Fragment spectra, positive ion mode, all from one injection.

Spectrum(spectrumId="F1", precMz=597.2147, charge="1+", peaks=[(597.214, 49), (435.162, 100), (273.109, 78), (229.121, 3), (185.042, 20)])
The ion is C26H38NaO14+. Retention 4.6 min.
Peaks:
  185.042 = C6H10NaO5+
  273.109 = C14H18NaO4+
  435.162 = C20H28NaO9+
  597.214 = C26H38NaO14+ (precursor)

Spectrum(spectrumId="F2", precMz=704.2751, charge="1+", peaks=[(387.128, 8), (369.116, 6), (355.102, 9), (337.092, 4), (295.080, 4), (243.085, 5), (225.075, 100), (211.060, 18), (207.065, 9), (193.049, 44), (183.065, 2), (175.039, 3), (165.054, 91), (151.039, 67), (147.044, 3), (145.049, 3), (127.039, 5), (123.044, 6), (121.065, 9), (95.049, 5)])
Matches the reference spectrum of Nuezhenide. Formula C31H42O17, ion [M+NH4]+, structure CC=C1C(OC2OC(CO)C(O)C(O)C2O)OC=C(C(=O)OC)C1CC(=O)OCC1OC(OCCc2ccc(O)cc2)C(O)C(O)C1O. Regioisomers cannot be ruled out by MS2. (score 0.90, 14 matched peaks). Retention 4.7 min.
Peaks:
  121.065 = C8H9O+
  127.039 = C6H7O3+
  151.039 = C8H7O3+
  165.054 = C9H9O3+
  183.065 = C9H11O4+
  193.049 = C10H9O4+
  207.065 = C11H11O4+
  211.060 = C10H11O5+
  225.075 = C11H13O5+
  337.092 = C16H17O8+
  355.102 = C16H19O9+

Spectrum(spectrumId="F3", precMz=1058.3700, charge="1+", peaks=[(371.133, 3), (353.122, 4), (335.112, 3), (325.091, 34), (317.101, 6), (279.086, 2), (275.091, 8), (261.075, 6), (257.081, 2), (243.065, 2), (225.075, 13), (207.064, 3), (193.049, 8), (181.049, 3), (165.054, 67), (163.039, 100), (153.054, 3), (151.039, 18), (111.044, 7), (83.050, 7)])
No annotation. Retention 4.8 min.

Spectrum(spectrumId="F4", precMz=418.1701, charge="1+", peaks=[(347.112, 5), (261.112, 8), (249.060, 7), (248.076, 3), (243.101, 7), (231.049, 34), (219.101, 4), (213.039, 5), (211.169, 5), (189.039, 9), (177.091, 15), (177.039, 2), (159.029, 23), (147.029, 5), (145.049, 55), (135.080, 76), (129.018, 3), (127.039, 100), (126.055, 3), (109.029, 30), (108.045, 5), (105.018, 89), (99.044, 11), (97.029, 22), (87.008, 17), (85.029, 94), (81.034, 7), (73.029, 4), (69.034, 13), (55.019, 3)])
Level 3: related to the [M+NH4]+ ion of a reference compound, Cc1cc(OC2OC(COC(=O)CC(=O)O)C(O)C(O)C2O)c(C(C)C)cc1O, with -CH2 (-14.0157 Da). 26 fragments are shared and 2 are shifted. Likely C18H24O10, observed as [M+NH4]+. Most simply one CH2 fewer (demethylated form or lower homolog), position undetermined. The link is tentative. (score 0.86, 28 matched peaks). Retention 4.9 min.
Peaks:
  55.019 = C3H3O+
  69.034 = C4H5O+
  73.029 = C3H5O2+
  81.034 = C5H5O+
  85.029 = C4H5O2+
  87.008 = C3H3O3+
  97.029 = C5H5O2+
  99.044 = C5H7O2+
  105.018 = C3H5O4+
  108.045 = C6H6NO+
  109.029 = C6H5O2+
  126.055 = C6H8NO2+
  127.039 = C6H7O3+
  129.018 = C5H5O4+
  135.080 = C9H11O+
  145.049 = C6H9O4+
  147.029 = C5H7O5+
  159.029 = C6H7O5+
  177.091 = C11H13O2+
  189.039 = C7H9O6+
  213.039 = C9H9O6+
  231.049 = C9H11O7+

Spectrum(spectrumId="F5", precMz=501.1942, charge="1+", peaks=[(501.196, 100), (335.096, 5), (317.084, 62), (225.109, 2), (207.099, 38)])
Likely formula C21H34O12 ([M+Na]+, ion C21H34NaO12+). Retention 5.0 min.
Peaks:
  207.099 = C10H16NaO3+
  317.084 = C11H18NaO9+
  501.196 = C21H34NaO12+ (precursor)
Possible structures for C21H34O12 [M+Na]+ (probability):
  0.16 CC(C)(O)C1CC=C(C(=O)OC2OC(COC3OCC(O)C(O)C3O)C(O)C(O)C2O)CC1
  0.84 something else

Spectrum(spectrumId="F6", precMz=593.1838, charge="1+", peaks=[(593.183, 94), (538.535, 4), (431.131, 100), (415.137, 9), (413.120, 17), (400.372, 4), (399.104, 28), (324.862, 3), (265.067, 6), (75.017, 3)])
Likely formula C26H34O14 ([M+Na]+, ion C26H34NaO14+). Retention 5.0 min.
Peaks:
  265.067 = C11H14NaO6+
  399.104 = C19H20NaO8+
  413.120 = C20H22NaO8+
  431.131 = C20H24NaO9+
  593.183 = C26H34NaO14+ (precursor)
Possible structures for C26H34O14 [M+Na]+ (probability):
  0.24 2''-Methoxy-(S)-oleuropein, CC=C1C(OC2OC(CO)C(O)C(O)C2O)OC=C(C(=O)OC)C1CC(=O)OCC(OC)c1ccc(O)c(O)c1
  0.76 something else

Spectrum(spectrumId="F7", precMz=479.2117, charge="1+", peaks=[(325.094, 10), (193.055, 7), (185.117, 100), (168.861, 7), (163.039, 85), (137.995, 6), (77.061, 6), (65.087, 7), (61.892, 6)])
Likely formula C21H34O12 ([M+H]+, ion C21H35O12+). This ion alone may not settle the call. Retention 5.0 min.
Peaks:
  163.039 = C9H7O3+
  185.117 = C10H17O3+

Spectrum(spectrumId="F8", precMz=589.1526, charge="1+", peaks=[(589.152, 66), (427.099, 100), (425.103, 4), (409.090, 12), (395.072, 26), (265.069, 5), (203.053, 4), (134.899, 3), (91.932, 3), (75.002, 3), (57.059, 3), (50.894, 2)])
Likely formula C26H30O14 ([M+Na]+, ion C26H30NaO14+). Retention 5.1 min.
Peaks:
  203.053 = C6H12NaO6+
  395.072 = C19H16NaO8+
  409.090 = C20H18NaO8+
  427.099 = C20H20NaO9+
  589.152 = C26H30NaO14+ (precursor)
Possible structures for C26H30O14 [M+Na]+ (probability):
  0.24 10-O-Caffeoyl-6-epiferetoside, COC(=O)C1=COC(OC2OC(CO)C(O)C(O)C2O)C2C(COC(=O)C=Cc3ccc(O)c(O)c3)=CC(O)C12
  0.76 something else

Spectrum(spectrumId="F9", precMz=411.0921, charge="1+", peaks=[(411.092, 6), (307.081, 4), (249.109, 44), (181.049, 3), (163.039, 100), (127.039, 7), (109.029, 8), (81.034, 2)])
The ion is C18H19O11+. Retention 5.1 min.
Peaks:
  109.029 = C6H5O2+
  127.039 = C6H7O3+
  163.039 = C9H7O3+
  307.081 = C15H15O7+
  411.092 = C18H19O11+ (precursor)

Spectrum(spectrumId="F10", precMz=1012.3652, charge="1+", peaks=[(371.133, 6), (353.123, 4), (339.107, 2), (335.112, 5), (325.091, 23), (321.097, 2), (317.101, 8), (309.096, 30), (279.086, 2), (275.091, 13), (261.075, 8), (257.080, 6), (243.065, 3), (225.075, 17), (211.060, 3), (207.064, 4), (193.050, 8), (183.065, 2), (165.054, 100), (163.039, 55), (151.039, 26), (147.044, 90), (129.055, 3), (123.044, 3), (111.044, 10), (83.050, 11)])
Likely formula C46H58O24 ([M+NH4]+, ion C46H62NO24+). Retention 5.1 min.
Peaks:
  83.050 = C5H7O+
  111.044 = C6H7O2+
  147.044 = C9H7O2+
  151.039 = C8H7O3+
  163.039 = C9H7O3+
  165.054 = C9H9O3+
  193.050 = C10H9O4+
  207.064 = C11H11O4+
  225.075 = C11H13O5+
  257.080 = C15H13O4+
  261.075 = C14H13O5+
  275.091 = C15H15O5+
  309.096 = C15H17O7+
  317.101 = C17H17O6+
  325.091 = C15H17O8+
  335.112 = C17H19O7+
  353.123 = C17H21O8+
  371.133 = C17H23O9+

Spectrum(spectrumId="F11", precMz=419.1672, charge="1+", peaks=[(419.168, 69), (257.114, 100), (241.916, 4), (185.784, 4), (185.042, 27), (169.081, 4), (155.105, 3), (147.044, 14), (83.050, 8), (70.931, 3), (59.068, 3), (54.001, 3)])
The ion is C20H28NaO8+. Retention 5.1 min.
Peaks:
  83.050 = C5H7O+
  147.044 = C9H7O2+
  185.042 = C6H10NaO5+
  257.114 = C14H18NaO3+
  419.168 = C20H28NaO8+ (precursor)

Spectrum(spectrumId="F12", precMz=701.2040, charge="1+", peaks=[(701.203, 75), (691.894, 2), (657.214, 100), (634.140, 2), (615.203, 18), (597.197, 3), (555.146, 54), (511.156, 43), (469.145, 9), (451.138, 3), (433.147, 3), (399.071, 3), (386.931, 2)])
Likely formula C32H38O16 ([M+Na]+, ion C32H38NaO16+). Retention 5.1 min.
Peaks:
  469.145 = C23H26NaO9+
  511.156 = C25H28NaO10+
  555.146 = C26H28NaO12+
  615.203 = C29H36NaO13+ loss of C3H2O3
  657.214 = C31H38NaO14+ loss of CO2
  701.203 = C32H38NaO16+ (precursor)

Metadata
Source: Osmanthus fragrans
Mass spectrometer: Orbitrap Fusion
Setting: botanical garden, adult live plants
Material: flower
Study: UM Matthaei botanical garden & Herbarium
Tags: Plant peptides
Accession: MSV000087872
